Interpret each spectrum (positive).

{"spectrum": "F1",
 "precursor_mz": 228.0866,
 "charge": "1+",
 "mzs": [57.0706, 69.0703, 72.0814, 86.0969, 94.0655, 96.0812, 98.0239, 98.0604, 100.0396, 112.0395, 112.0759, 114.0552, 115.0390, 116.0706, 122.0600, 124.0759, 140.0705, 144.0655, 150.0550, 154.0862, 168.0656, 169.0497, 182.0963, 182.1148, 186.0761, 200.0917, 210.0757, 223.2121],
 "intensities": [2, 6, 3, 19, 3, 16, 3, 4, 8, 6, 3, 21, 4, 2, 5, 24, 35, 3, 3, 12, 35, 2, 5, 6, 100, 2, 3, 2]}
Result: Likely formula C10H13NO5 ([M+H]+, ion C10H14NO5+). Retention time: 95 s.
Peak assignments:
- 69.0703 C5H9+
- 96.0812 C6H10N+
- 98.0604 C5H8NO+
- 100.0396 C4H6NO2+
- 112.0395 C5H6NO2+
- 114.0552 C5H8NO2+
- 122.0600 C7H8NO+
- 124.0759 C7H10NO+
- 140.0705 C7H10NO2+
- 154.0862 C8H12NO2+
- 168.0656 C8H10NO3+
- 186.0761 C8H12NO4+

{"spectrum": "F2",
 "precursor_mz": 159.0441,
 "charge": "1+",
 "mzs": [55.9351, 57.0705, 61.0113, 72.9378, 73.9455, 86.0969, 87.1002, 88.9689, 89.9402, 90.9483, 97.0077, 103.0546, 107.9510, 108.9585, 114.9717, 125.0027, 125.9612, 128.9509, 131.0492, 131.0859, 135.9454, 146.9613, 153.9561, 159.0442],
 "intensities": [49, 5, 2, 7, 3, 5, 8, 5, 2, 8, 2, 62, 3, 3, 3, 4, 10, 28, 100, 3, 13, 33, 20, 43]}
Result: Ion formula C10H7O2+; adduct and structure open. This ion alone may not settle the call. Retention time: 99 s.
Peak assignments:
- 103.0546 C8H7+
- 131.0492 C9H7O+
- 159.0442 C10H7O2+ (precursor)

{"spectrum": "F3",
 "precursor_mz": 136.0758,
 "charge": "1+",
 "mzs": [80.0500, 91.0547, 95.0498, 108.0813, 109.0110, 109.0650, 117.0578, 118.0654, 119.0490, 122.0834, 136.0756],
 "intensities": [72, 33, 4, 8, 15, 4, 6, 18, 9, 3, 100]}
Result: Ion formula C8H10NO+; adduct and structure open. Retention time: 108 s.
Peak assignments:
- 80.0500 C5H6N+
- 91.0547 C7H7+
- 95.0498 C6H7O+
- 108.0813 C7H10N+
- 109.0650 C7H9O+
- 118.0654 C8H8N+
- 119.0490 C8H7O+
- 136.0756 C8H10NO+ (precursor)

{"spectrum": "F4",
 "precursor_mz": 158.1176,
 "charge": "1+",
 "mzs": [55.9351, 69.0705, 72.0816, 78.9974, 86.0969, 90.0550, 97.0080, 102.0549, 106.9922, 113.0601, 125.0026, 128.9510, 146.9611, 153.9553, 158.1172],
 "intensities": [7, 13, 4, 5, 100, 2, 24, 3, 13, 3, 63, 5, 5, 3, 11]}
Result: Ion formula C8H16NO2+; adduct and structure open. Possibly formed in the source. Retention time: 95 s.
Peak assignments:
- 69.0705 C5H9+
- 72.0816 C4H10N+
- 86.0969 C5H12N+
- 158.1172 C8H16NO2+ (precursor)

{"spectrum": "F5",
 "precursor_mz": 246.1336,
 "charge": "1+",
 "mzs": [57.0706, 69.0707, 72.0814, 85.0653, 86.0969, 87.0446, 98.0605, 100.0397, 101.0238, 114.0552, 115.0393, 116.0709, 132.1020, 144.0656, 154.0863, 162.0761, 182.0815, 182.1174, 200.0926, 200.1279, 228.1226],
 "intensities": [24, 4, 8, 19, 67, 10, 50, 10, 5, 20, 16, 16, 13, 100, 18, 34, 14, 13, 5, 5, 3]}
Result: Likely formula C11H19NO5 ([M+H]+, ion C11H20NO5+). Likely class: Carboxylic acids and derivatives. Retention time: 102 s.
Peak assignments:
- 57.0706 C4H9+
- 72.0814 C4H10N+
- 85.0653 C5H9O+
- 86.0969 C5H12N+
- 87.0446 C4H7O2+
- 98.0605 C5H8NO+
- 100.0397 C4H6NO2+
- 101.0238 C4H5O3+
- 114.0552 C5H8NO2+
- 115.0393 C5H7O3+
- 116.0709 C5H10NO2+
- 132.1020 C6H14NO2+
- 144.0656 C6H10NO3+
- 154.0863 C8H12NO2+
- 162.0761 C6H12NO4+
- 182.0815 C9H12NO3+
- 182.1174 C10H16NO2+
- 200.0926 C9H14NO4+
- 200.1279 C10H18NO3+

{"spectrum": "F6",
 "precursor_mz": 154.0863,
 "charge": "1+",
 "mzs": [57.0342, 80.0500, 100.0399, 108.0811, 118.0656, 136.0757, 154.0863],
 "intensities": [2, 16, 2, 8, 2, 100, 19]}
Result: Ion formula C8H12NO2+; adduct and structure open. Retention time: 107 s.
Peak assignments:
- 80.0500 C5H6N+
- 108.0811 C7H10N+
- 136.0757 C8H10NO+
- 154.0863 C8H12NO2+ (precursor)

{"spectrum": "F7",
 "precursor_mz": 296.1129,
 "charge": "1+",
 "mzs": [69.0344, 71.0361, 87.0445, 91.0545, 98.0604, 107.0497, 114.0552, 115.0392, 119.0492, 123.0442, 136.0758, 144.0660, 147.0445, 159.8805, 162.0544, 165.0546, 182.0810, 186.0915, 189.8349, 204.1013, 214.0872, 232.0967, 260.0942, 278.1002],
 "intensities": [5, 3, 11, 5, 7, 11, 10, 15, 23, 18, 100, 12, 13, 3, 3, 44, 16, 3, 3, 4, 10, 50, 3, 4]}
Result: Likely formula C14H17NO6 ([M+H]+, ion C14H18NO6+). Retention time: 85 s.
Peak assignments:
- 69.0344 C4H5O+
- 87.0445 C4H7O2+
- 91.0545 C7H7+
- 98.0604 C5H8NO+
- 107.0497 C7H7O+
- 114.0552 C5H8NO2+
- 115.0392 C5H7O3+
- 119.0492 C8H7O+
- 123.0442 C7H7O2+
- 136.0758 C8H10NO+
- 144.0660 C6H10NO3+
- 147.0445 C9H7O2+
- 165.0546 C9H9O3+
- 182.0810 C9H12NO3+
- 214.0872 C13H12NO2+
- 232.0967 C13H14NO3+
Chance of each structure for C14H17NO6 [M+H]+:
- CC(CC(=O)O)C(=O)NC(Cc1ccc(O)cc1)C(=O)O: 0.18
- O=C(O)CCCC(=O)NC(Cc1ccc(O)cc1)C(=O)O (in silico): 0.12
- something else: 0.70

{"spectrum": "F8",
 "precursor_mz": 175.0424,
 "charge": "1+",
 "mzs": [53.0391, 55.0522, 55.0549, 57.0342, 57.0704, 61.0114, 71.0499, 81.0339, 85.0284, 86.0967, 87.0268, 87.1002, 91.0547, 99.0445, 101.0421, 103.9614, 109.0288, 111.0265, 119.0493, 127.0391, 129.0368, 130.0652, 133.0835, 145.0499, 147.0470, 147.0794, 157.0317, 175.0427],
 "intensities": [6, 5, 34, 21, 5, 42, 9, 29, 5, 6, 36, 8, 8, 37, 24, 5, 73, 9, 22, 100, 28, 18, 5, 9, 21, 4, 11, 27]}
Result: Ion formula C7H11O3S+; adduct and structure open. Retention time: 99 s.
Peak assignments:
- 53.0391 C4H5+
- 55.0549 C4H7+
- 57.0342 C3H5O+
- 57.0704 C4H9+
- 61.0114 C2H5S+
- 71.0499 C4H7O+
- 81.0339 C5H5O+
- 85.0284 C4H5O2+
- 87.0268 C4H7S+
- 91.0547 C7H7+
- 99.0445 C5H7O2+
- 101.0421 C5H9S+
- 109.0288 C6H5O2+
- 111.0265 C6H7S+
- 127.0391 C6H7O3+
- 129.0368 C6H9OS+
- 147.0470 C6H11O2S+
- 157.0317 C7H9O2S+
- 175.0427 C7H11O3S+ (precursor)

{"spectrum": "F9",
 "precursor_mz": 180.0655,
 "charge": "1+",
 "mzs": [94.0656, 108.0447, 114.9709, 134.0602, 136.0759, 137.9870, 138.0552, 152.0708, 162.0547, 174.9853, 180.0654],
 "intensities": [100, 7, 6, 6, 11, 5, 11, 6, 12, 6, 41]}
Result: Level 2: 4-Acetamidobenzoic acid | C9H9NO3 | [M+H]+ | CC(=O)Nc1ccc(C(=O)O)cc1 Stereochemistry is not determined. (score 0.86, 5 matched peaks). Retention time: 92 s.
Peak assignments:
- 94.0656 C6H8N+
- 134.0602 C8H8NO+
- 136.0759 C8H10NO+
- 138.0552 C7H8NO2+
- 162.0547 C9H8NO2+
- 180.0654 C9H10NO3+ (precursor)

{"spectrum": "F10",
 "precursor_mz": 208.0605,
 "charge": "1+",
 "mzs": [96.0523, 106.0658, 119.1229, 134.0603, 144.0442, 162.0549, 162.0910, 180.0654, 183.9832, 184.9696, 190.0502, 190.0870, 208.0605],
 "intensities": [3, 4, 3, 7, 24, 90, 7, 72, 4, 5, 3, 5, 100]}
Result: Ion formula C10H10NO4+; adduct and structure open. Retention time: 93 s.
Peak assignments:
- 106.0658 C7H8N+
- 134.0603 C8H8NO+
- 144.0442 C9H6NO+
- 162.0549 C9H8NO2+
- 180.0654 C9H10NO3+
- 208.0605 C10H10NO4+ (precursor)

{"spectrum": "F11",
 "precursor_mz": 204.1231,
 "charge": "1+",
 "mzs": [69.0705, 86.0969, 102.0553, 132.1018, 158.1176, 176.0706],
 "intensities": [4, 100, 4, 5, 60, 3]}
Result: Ion formula C9H18NO4+; adduct and structure open. Retention time: 97 s.
Peak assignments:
- 69.0705 C5H9+
- 86.0969 C5H12N+
- 102.0553 C4H8NO2+
- 132.1018 C6H14NO2+
- 158.1176 C8H16NO2+

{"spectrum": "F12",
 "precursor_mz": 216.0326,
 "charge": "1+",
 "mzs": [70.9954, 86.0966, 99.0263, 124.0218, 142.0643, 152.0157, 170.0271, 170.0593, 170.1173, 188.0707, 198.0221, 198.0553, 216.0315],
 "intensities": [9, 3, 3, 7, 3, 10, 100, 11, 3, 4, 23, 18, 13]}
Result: Likely formula C8H9NO4S ([M+H]+, ion C8H10NO4S+). Retention time: 107 s.
Peak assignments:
- 70.9954 C3H3S+
- 124.0218 C6H6NS+
- 170.0271 C7H8NO2S+
- 198.0221 C8H8NO3S+
- 216.0315 C8H10NO4S+ (precursor)
Chance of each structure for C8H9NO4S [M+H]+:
- 4-[(2S)-2-amino-2-carboxyethyl]thiophene-2-carboxylic acid, NC(Cc1csc(C(=O)O)c1)C(=O)O: 0.22
- something else: 0.78

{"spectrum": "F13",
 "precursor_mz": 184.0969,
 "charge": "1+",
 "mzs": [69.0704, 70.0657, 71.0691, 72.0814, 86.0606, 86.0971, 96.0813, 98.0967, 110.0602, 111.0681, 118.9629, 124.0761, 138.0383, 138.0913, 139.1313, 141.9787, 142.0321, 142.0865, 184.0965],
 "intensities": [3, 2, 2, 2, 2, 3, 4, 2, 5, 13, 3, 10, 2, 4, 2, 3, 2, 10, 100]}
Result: Likely formula C9H13NO3 ([M+H]+, ion C9H14NO3+). Retention time: 106 s.
Peak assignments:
- 69.0704 C5H9+
- 70.0657 C4H8N+
- 72.0814 C4H10N+
- 86.0606 C4H8NO+
- 86.0971 C5H12N+
- 96.0813 C6H10N+
- 98.0967 C6H12N+
- 110.0602 C6H8NO+
- 124.0761 C7H10NO+
- 138.0913 C8H12NO+
- 142.0865 C7H12NO2+
- 184.0965 C9H14NO3+ (precursor)

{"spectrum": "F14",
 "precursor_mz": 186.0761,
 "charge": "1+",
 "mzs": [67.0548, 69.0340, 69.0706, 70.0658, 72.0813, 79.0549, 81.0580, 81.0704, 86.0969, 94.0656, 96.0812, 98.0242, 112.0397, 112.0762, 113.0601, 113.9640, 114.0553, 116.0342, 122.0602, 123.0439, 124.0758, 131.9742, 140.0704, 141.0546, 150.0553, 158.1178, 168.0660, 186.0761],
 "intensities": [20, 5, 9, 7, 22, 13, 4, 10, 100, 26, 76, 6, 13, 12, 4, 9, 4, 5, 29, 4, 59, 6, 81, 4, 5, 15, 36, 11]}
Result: Ion formula C8H12NO4+; adduct and structure open. Retention time: 99 s.
Peak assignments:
- 67.0548 C5H7+
- 69.0340 C4H5O+
- 69.0706 C5H9+
- 70.0658 C4H8N+
- 72.0813 C4H10N+
- 79.0549 C6H7+
- 81.0704 C6H9+
- 86.0969 C5H12N+
- 94.0656 C6H8N+
- 96.0812 C6H10N+
- 98.0242 C4H4NO2+
- 112.0397 C5H6NO2+
- 112.0762 C6H10NO+
- 113.0601 C6H9O2+
- 116.0342 C4H6NO3+
- 122.0602 C7H8NO+
- 123.0439 C7H7O2+
- 124.0758 C7H10NO+
- 140.0704 C7H10NO2+
- 141.0546 C7H9O3+
- 150.0553 C8H8NO2+
- 168.0660 C8H10NO3+
- 186.0761 C8H12NO4+ (precursor)

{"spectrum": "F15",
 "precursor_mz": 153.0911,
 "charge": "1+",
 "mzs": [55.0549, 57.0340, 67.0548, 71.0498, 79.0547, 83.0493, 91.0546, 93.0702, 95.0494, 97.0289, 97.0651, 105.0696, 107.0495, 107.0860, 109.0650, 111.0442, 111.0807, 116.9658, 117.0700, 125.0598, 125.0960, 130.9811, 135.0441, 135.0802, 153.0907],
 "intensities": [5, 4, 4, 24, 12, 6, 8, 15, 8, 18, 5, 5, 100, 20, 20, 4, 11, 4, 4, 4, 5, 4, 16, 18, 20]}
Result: Ion formula C9H13O2+; adduct and structure open. Retention time: 90 s.
Peak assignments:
- 55.0549 C4H7+
- 67.0548 C5H7+
- 71.0498 C4H7O+
- 79.0547 C6H7+
- 83.0493 C5H7O+
- 91.0546 C7H7+
- 93.0702 C7H9+
- 95.0494 C6H7O+
- 97.0289 C5H5O2+
- 97.0651 C6H9O+
- 105.0696 C8H9+
- 107.0495 C7H7O+
- 107.0860 C8H11+
- 109.0650 C7H9O+
- 111.0442 C6H7O2+
- 111.0807 C7H11O+
- 117.0700 C9H9+
- 125.0960 C8H13O+
- 135.0802 C9H11O+
- 153.0907 C9H13O2+ (precursor)
Chance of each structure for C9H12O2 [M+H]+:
- CC1=CC(=O)CC(C)(C)C1=O: 0.04
- 2-Propenyl 2,4-hexadienoate, C=CCOC(=O)C=CC=CC: 0.03
- C=CCC1=C(C)C(O)CC1=O: 0.03
- something else: 0.90

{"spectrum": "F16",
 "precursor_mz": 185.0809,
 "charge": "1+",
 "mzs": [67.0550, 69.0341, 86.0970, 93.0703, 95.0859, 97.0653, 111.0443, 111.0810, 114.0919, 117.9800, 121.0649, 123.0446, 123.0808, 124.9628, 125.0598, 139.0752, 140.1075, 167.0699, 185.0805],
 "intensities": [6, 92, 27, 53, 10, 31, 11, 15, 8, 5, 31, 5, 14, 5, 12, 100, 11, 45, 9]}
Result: Level 4: C9H12O4 | [M+H]+. Retention time: 94 s.
Peak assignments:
- 67.0550 C5H7+
- 69.0341 C4H5O+
- 93.0703 C7H9+
- 95.0859 C7H11+
- 97.0653 C6H9O+
- 111.0443 C6H7O2+
- 111.0810 C7H11O+
- 121.0649 C8H9O+
- 123.0446 C7H7O2+
- 123.0808 C8H11O+
- 125.0598 C7H9O2+
- 139.0752 C8H11O2+
- 167.0699 C9H11O3+
- 185.0805 C9H13O4+ (precursor)

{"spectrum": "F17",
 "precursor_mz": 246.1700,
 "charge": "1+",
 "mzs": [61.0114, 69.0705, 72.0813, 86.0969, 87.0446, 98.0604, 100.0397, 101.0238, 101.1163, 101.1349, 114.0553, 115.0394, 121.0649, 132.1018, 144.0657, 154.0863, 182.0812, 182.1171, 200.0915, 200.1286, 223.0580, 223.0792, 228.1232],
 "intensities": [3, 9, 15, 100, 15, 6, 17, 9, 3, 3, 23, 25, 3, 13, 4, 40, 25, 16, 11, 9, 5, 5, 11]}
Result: Ion formula C12H24NO4+; adduct and structure open. Retention time: 93 s.
Peak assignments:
- 69.0705 C5H9+
- 72.0813 C4H10N+
- 86.0969 C5H12N+
- 87.0446 C4H7O2+
- 98.0604 C5H8NO+
- 100.0397 C4H6NO2+
- 101.0238 C4H5O3+
- 114.0553 C5H8NO2+
- 115.0394 C5H7O3+
- 132.1018 C6H14NO2+
- 182.1171 C10H16NO2+
- 200.1286 C10H18NO3+

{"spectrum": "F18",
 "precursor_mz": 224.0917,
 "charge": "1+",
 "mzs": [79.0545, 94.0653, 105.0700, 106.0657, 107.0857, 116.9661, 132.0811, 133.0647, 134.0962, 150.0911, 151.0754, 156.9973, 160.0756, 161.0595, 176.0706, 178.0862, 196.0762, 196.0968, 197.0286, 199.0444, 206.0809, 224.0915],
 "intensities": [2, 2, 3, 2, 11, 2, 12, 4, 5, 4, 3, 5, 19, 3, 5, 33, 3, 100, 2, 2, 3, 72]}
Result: Likely formula C11H13NO4 ([M+H]+, ion C11H14NO4+). Retention time: 86 s.
Peak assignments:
- 107.0857 C8H11+
- 132.0811 C9H10N+
- 134.0962 C9H12N+
- 150.0911 C9H12NO+
- 160.0756 C10H10NO+
- 176.0706 C10H10NO2+
- 178.0862 C10H12NO2+
- 196.0968 C10H14NO3+
- 224.0915 C11H14NO4+ (precursor)

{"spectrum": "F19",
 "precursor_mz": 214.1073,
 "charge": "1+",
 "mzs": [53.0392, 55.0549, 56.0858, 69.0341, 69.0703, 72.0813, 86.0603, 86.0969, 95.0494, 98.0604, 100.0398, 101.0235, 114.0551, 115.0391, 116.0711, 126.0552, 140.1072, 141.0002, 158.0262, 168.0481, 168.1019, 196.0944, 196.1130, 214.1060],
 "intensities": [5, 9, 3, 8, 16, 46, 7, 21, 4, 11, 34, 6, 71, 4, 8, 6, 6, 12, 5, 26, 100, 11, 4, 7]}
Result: Ion formula C10H16NO4+; adduct and structure open. Retention time: 102 s.
Peak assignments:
- 53.0392 C4H5+
- 55.0549 C4H7+
- 69.0341 C4H5O+
- 69.0703 C5H9+
- 72.0813 C4H10N+
- 86.0603 C4H8NO+
- 86.0969 C5H12N+
- 98.0604 C5H8NO+
- 100.0398 C4H6NO2+
- 101.0235 C4H5O3+
- 114.0551 C5H8NO2+
- 115.0391 C5H7O3+
- 116.0711 C5H10NO2+
- 126.0552 C6H8NO2+
- 140.1072 C8H14NO+
- 168.1019 C9H14NO2+
- 214.1060 C10H16NO4+ (precursor)

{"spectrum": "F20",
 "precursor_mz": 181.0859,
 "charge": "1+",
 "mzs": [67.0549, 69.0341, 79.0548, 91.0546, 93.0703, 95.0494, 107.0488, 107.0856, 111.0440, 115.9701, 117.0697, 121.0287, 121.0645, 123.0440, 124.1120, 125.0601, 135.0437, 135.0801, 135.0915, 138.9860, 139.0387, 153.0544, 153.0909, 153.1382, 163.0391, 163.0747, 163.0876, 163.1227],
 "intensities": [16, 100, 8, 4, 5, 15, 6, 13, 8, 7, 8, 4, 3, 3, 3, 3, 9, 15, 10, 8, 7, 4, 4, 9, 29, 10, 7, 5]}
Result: Ion formula C10H13O3+; adduct and structure open. Retention time: 100 s.
Peak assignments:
- 67.0549 C5H7+
- 69.0341 C4H5O+
- 79.0548 C6H7+
- 93.0703 C7H9+
- 95.0494 C6H7O+
- 107.0488 C7H7O+
- 107.0856 C8H11+
- 111.0440 C6H7O2+
- 117.0697 C9H9+
- 135.0437 C8H7O2+
- 135.0801 C9H11O+
- 139.0387 C7H7O3+

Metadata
Organisms in the study include: Botrytis cinerea, Bacillus subtilis
Acquired on: Q Exactive HF
Preparation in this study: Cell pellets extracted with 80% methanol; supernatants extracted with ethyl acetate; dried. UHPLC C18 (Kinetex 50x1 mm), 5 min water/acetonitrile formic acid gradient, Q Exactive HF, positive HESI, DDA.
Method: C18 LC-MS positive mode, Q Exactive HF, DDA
Data set: Botrytis-Bacillus - Interaction
Keywords: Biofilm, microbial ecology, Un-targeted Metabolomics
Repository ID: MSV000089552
